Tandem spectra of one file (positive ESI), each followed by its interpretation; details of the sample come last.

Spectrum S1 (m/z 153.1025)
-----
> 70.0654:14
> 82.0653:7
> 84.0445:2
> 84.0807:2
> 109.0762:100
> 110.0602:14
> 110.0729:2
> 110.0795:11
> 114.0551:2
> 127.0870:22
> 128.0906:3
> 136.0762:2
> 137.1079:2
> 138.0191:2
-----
Ion formula C8H13N2O+; adduct and structure open. (p = 0.99). tR 36 s.
Peaks: m/z 70.0654 C4H8N+ loss of C4H5NO | m/z 82.0653 C5H8N+ loss of C3H5NO | m/z 109.0762 C6H9N2+ loss of C2H4O | m/z 110.0602 C6H8NO+ loss of C2H5N | m/z 127.0870 C6H11N2O+ loss of C2H2

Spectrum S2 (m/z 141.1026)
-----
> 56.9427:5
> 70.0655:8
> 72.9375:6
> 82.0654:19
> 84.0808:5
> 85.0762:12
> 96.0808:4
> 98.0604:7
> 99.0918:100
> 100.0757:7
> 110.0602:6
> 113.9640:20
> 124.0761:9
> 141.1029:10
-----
Ion formula C7H13N2O+; adduct and structure open. (p = 0.99). tR 36 s.
Peaks: m/z 70.0655 C4H8N+ loss of C3H5NO | m/z 82.0654 C5H8N+ loss of C2H5NO | m/z 84.0808 C5H10N+ loss of C2H3NO | m/z 85.0762 C4H9N2+ loss of C3H4O | m/z 96.0808 C6H10N+ loss of CH3NO | m/z 98.0604 C5H8NO+ loss of C2H5N | m/z 99.0918 C5H11N2+ loss of C2H2O | m/z 100.0757 C5H10NO+ loss of C2H3N | m/z 110.0602 C6H8NO+ loss of CH5N | m/z 124.0761 C7H10NO+ loss of NH3 | m/z 141.1029 C7H13N2O+ (precursor)

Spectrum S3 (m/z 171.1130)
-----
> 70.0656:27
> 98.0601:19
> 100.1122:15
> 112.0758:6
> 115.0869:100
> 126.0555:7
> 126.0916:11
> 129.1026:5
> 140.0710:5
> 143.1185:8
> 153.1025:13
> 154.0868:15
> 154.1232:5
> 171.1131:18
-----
Ion formula C8H15N2O2+; adduct and structure open. (p = 1.00). tR 35 s.
Peaks: m/z 70.0656 C4H8N+ | m/z 98.0601 C5H8NO+ loss of C3H7NO | m/z 100.1122 C6H14N+ loss of C2HNO2 | m/z 112.0758 C6H10NO+ loss of C2H5NO | m/z 115.0869 C5H11N2O+ loss of C3H4O | m/z 126.0555 C6H8NO2+ loss of C2H7N | m/z 126.0916 C7H12NO+ loss of CH3NO | m/z 129.1026 C6H13N2O+ loss of C2H2O | m/z 140.0710 C7H10NO2+ loss of CH5N | m/z 143.1185 C7H15N2O+ loss of CO | m/z 153.1025 C8H13N2O+ loss of H2O | m/z 154.0868 C8H12NO2+ loss of NH3 | m/z 171.1131 C8H15N2O2+ (precursor)

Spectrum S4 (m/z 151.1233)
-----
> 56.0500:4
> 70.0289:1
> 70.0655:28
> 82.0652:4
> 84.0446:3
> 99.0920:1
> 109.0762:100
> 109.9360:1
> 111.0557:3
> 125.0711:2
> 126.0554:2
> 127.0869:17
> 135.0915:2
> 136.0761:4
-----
Ion formula C9H15N2+; adduct and structure open. (p = 0.98). tR 36 s.
Peaks: m/z 56.0500 C3H6N+ loss of C6H9N | m/z 70.0655 C4H8N+ loss of C5H7N | m/z 109.0762 C6H9N2+ loss of C3H6

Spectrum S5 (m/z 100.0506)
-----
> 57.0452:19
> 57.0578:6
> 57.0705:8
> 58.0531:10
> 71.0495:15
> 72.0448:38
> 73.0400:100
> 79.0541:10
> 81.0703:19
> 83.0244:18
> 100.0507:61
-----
Likely formula C3H5N3O ([M+H]+, ion C3H6N3O+). (p = 0.97). tR 23 s.
Peaks: m/z 57.0452 C2H5N2+ loss of HNCO | m/z 73.0400 C2H5N2O+ loss of HCN | m/z 83.0244 C3H3N2O+ loss of NH3 | m/z 100.0507 C3H6N3O+ (precursor)

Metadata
Organism: Homo sapiens
Acquired on: Q Exactive
Treatment: hydrogen peroxide bleaching
Material: tooth crown (enamel and dentin)
Method: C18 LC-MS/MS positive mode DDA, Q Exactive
Study: phase 3 300 human teeth samples
